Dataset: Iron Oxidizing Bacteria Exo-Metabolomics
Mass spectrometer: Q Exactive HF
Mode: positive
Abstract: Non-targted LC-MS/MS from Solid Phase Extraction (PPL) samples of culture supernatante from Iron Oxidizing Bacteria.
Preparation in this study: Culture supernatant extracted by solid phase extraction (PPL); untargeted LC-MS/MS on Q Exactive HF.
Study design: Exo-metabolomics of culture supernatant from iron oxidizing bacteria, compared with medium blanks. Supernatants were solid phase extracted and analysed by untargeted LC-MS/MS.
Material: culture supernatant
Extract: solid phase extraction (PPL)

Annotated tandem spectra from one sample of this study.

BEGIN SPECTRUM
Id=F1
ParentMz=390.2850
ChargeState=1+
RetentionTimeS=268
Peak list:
57.070 (0.06) C4H9+
71.050 (0.07) C4H7O+
72.045 (0.21) C3H6NO+
74.097 (0.53) C4H12N+
81.070 (0.09) C6H9+
95.049 (0.08) C6H7O+
107.086 (0.07) C8H11+
109.065 (1.00) C7H9O+
114.091 (0.07) C6H12NO+
121.101 (0.08) C9H13+
123.081 (0.19) C8H11O+
145.101 (0.07) C11H13+
149.096 (0.07) C10H13O+
159.117 (0.06) C12H15+
184.170 (0.08) C11H22NO+
210.185 (0.20) C13H24NO+
212.164 (0.07) C12H22NO2+
240.196 (0.09)
273.185 (0.08) C18H25O2+
291.194 (0.15)
318.243 (0.14)
336.253 (0.12)
END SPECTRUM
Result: Likely formula C20H39NO6 ([M+H]+, ion C20H40NO6+).

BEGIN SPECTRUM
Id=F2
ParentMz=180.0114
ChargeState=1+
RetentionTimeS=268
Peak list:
59.050 (0.01)
72.045 (0.01)
92.050 (0.04) C6H6N+
94.066 (0.08)
120.045 (0.16) C7H6NO+
134.006 (0.03) C7H4NS+
134.096 (0.01)
135.044 (0.02)
137.025 (0.01)
152.017 (0.03) C7H6NOS+
162.000 (0.01)
162.091 (0.02)
165.044 (0.03)
180.011 (1.00) precursor
END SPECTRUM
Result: Likely formula C8H5NO2S ([M+H]+, ion C8H6NO2S+).
Chance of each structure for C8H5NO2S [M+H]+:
- 4-isothiocyanatobenzoic acid, O=C(O)c1ccc(N=C=S)cc1 29%
- Thieno[2,3-b]pyridine-2-carboxylic acid, O=C(O)c1cc2cccnc2s1 7%
- 3-hydroxysulfanylindol-2-one, O=C1N=c2ccccc2=C1SO 5%
- not listed 59%

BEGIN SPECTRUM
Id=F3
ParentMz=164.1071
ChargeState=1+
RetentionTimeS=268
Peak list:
59.050 (0.05) C3H7O+
72.045 (0.07) C3H6NO+
80.946 (0.02)
81.945 (0.04)
88.022 (0.03)
90.948 (0.01)
91.055 (0.41) C7H7+
99.956 (0.01)
105.070 (0.02)
108.081 (0.05) C7H10N+
108.089 (0.02)
116.967 (0.05)
117.966 (0.06)
118.065 (0.02) C8H8N+
131.953 (0.01)
132.027 (0.02)
136.021 (0.04)
139.982 (0.06)
140.982 (0.17)
146.095 (0.01)
149.120 (0.01)
164.107 (1.00) precursor
END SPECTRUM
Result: Likely formula C10H13NO ([M+H]+, ion C10H14NO+).

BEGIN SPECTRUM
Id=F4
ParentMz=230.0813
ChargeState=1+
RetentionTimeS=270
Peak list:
112.076 (0.05)
113.080 (0.05)
187.063 (0.34) C11H9NO2+•
202.086 (0.79) C12H12NO2+
230.081 (1.00) precursor
END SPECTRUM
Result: Likely formula C13H11NO3 ([M+H]+, ion C13H12NO3+).

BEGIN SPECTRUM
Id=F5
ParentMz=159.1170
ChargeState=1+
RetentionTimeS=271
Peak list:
55.935 (0.12)
91.055 (0.20) C7H7+
105.070 (0.06) C8H9+
117.070 (0.40) C9H9+
119.086 (0.14) C9H11+
128.951 (0.07)
131.086 (1.00) C10H11+
135.946 (0.03)
144.093 (0.03)
146.961 (0.07)
153.956 (0.04)
159.117 (0.67) precursor
END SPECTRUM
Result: The ion is C12H15+.

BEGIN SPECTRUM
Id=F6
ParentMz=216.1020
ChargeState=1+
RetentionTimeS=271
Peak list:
69.071 (0.03) C5H9+
130.029 (0.02)
133.029 (0.13) C8H5O2+
148.039 (0.05) C8H6NO2+
160.039 (0.64) C9H6NO2+
216.102 (1.00) precursor
END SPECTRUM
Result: The ion is C13H14NO2+. Class: Isoindoles and derivatives.

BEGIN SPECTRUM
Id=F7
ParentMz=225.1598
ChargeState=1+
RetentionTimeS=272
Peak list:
69.071 (0.14) C5H9+
96.081 (0.05) C6H10N+
112.076 (1.00) C6H10NO+
225.160 (0.10) precursor
END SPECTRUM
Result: The ion is C12H21N2O2+.

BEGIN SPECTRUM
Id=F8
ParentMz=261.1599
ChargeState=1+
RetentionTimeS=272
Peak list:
133.028 (0.06) C8H5O2+
160.039 (0.15) C9H6NO2+
176.071 (0.74) C10H10NO2+
216.102 (1.00) C13H14NO2+
END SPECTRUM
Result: Likely formula C15H20N2O2 ([M+H]+, ion C15H21N2O2+). Class: Piperidines.
Chance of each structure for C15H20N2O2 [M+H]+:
- CN(C)C(=O)c1ccccc1C(=O)N1CCCCC1 (in silico) 22%
- not listed 78%

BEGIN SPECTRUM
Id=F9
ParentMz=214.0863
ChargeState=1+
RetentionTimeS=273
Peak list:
158.096 (0.14) C11H12N+
168.081 (0.04) C12H10N+
186.091 (1.00) C12H12NO+
214.086 (0.63) precursor
END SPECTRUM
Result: The ion is C13H12NO2+.

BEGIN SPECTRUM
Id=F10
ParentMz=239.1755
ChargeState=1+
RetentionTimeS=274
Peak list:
69.071 (0.03) C5H9+
81.034 (0.02)
86.097 (0.49) C5H12N+
112.076 (0.65) C6H10NO+
153.018 (0.05)
154.022 (0.07)
154.086 (0.15) C8H12NO2+
193.105 (0.06)
239.175 (1.00) precursor
END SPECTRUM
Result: Likely formula C13H22N2O2 ([M+H]+, ion C13H23N2O2+).
Chance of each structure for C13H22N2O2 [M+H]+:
- 1,3-di(piperidin-1-yl)propane-1,3-dione, O=C(CC(=O)N1CCCCC1)N1CCCCC1 51%
- not listed 49%

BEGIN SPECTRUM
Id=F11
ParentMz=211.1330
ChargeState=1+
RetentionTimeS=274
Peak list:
67.055 (0.25) C5H7+
69.071 (0.19) C5H9+
79.055 (0.08) C6H7+
81.034 (0.39) C5H5O+
81.070 (0.28) C6H9+
83.050 (0.10) C5H7O+
86.097 (0.09)
91.055 (0.08) C7H7+
93.070 (0.09) C7H9+
95.050 (0.28) C6H7O+
95.086 (0.13) C7H11+
105.070 (0.10) C8H9+
107.086 (0.09) C8H11+
109.065 (0.12) C7H9O+
109.102 (0.14) C8H13+
123.117 (0.10) C9H15+
133.101 (0.20) C10H13+
141.127 (0.14) C9H17O+
151.112 (0.98) C10H15O+
165.127 (1.00) C11H17O+
196.100 (0.13)
211.132 (0.19) precursor
END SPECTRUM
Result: The ion is C12H19O3+.

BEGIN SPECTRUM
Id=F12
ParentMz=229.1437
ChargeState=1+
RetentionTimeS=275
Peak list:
57.071 (0.26) C4H9+
67.055 (0.21) C5H7+
69.071 (0.16) C5H9+
72.045 (0.18)
81.034 (0.44) C5H5O+
81.070 (0.18) C6H9+
85.102 (0.83) C6H13+
95.050 (0.15) C6H7O+
95.086 (0.25) C7H11+
99.044 (0.16) C5H7O2+
105.070 (0.10) C8H9+
109.102 (0.18) C8H13+
112.076 (0.14)
113.096 (0.55) C7H13O+
127.039 (0.20) C6H7O3+
133.101 (0.27) C10H13+
141.127 (0.29) C9H17O+
151.112 (0.51) C10H15O+
165.127 (1.00) C11H17O+
169.122 (0.21) C10H17O2+
211.133 (0.71) C12H19O3+
229.143 (0.41) precursor
END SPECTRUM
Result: Likely formula C12H20O4 ([M+H]+, ion C12H21O4+).

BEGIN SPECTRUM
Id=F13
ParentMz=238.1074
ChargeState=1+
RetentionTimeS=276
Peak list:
69.071 (0.05) C5H9+
81.034 (0.21) C5H5O+
84.081 (0.02) C5H10N+
86.097 (0.08) C5H12N+
112.076 (0.08) C6H10NO+
153.018 (0.55) C7H5O4+
164.107 (0.07) C10H14NO+
171.029 (0.08)
192.102 (0.36) C11H14NO2+
238.107 (1.00) precursor
END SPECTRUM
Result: Likely formula C12H15NO4 ([M+H]+, ion C12H16NO4+).
Chance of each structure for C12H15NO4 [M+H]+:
- 2-[5-(piperidine-1-carbonyl)furan-2-yl]acetic acid, O=C(O)Cc1ccc(C(=O)N2CCCCC2)o1 24%
- not listed 76%

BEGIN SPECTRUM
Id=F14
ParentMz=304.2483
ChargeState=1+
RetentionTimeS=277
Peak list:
55.055 (0.05) C4H7+
56.050 (0.06) C3H6N+
58.066 (0.05) C3H8N+
69.070 (0.09) C5H9+
71.050 (0.09) C4H7O+
72.045 (0.04) C3H6NO+
74.060 (0.08) C3H8NO+
74.097 (0.05) C4H12N+
83.086 (0.04) C6H11+
84.960 (0.05)
86.060 (0.03) C4H8NO+
88.076 (0.17) C4H10NO+
95.086 (0.03) C7H11+
106.087 (0.22) C4H12NO2+
116.071 (0.06) C5H10NO2+
118.086 (0.06) C5H12NO2+
122.082 (0.13) C4H12NO3+
220.092 (0.05)
226.892 (0.04)
256.227 (0.47) C15H30NO2+
286.274 (0.07)
304.247 (1.00) precursor
END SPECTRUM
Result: The ion is C16H34NO4+.

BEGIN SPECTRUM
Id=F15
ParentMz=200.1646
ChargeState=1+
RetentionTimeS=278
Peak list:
67.055 (0.12) C5H7+
72.045 (0.04) C3H6NO+
95.086 (0.05) C7H11+
109.102 (1.00) C8H13+
113.096 (0.04)
128.951 (0.04)
137.096 (0.06) C9H13O+
146.961 (0.04)
173.117 (0.06)
200.164 (0.70) precursor
END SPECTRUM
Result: The ion is C11H22NO2+.

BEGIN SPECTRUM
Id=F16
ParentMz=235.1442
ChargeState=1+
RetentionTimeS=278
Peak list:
84.081 (0.23) C5H10N+
106.065 (0.14) C7H8N+
128.071 (0.23) C6H10NO2+
134.060 (1.00) C8H8NO+
175.088 (0.03)
235.147 (0.12) precursor
END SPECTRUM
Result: Likely formula C13H18N2O2 ([M+H]+, ion C13H19N2O2+). Class: Benzene and substituted derivatives.
Chance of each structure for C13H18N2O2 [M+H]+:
- CN(C(=O)N1CCC(O)CC1)c1ccccc1 (in silico) 14%
- not listed 86%

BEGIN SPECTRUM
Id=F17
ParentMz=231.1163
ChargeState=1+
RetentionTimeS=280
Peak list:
69.071 (0.06) C5H9+
72.045 (0.70) C3H6NO+
86.097 (0.15) C5H12N+
112.076 (0.38) C6H10NO+
118.032 (0.04)
146.027 (1.00) C5H8NO2S+
158.064 (0.11) C7H12NOS+
186.058 (0.44) C8H12NO2S+
231.117 (0.04) precursor
END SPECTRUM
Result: Likely formula C10H18N2O2S ([M+H]+, ion C10H19N2O2S+).
Chance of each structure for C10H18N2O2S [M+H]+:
- CN(C)C(=O)SCC(=O)N1CCCCC1 (in silico) 15%
- not listed 85%

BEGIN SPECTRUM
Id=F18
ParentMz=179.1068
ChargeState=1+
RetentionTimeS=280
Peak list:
59.050 (1.00) C3H7O+
91.055 (0.23) C7H7+
119.086 (0.81) C9H11+
121.065 (0.19) C8H9O+
133.065 (0.04)
161.096 (0.23) C11H13O+
179.107 (0.68) precursor
END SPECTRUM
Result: Likely formula C11H14O2 ([M+H]+, ion C11H15O2+). Class: Organooxygen compounds.
Chance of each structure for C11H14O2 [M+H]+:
- 1-[4-(2-hydroxypropan-2-yl)phenyl]ethanone, CC(=O)c1ccc(C(C)(C)O)cc1 31%
- 1-[3-(2-hydroxypropan-2-yl)phenyl]ethanone, CC(=O)c1cccc(C(C)(C)O)c1 8%
- not listed 61%

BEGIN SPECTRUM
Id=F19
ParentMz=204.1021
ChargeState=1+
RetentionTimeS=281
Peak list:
106.066 (0.04)
108.081 (0.03)
134.060 (0.24) C8H8NO+
176.107 (1.00) C11H14NO+
204.102 (0.25) precursor
END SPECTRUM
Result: The ion is C12H14NO2+. Class: Benzene and substituted derivatives.

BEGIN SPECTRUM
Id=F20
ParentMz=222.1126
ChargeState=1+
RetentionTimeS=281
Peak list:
87.045 (0.04) C4H7O2+
103.039 (0.04)
108.081 (0.12) C7H10N+
134.060 (0.13) C8H8NO+
176.107 (1.00) C11H14NO+
204.102 (0.57) C12H14NO2+
END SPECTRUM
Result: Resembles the [M+H]+ spectrum of 3-[N-(4-methylphenyl)carbamoyl]propanoic acid (Cc1ccc(NC(=O)CCC(=O)O)cc1, m/z 208.0968); the precursor differs by +CH2. That gives C12H15NO3 ([M+H]+). The scaffold is a hypothesis.
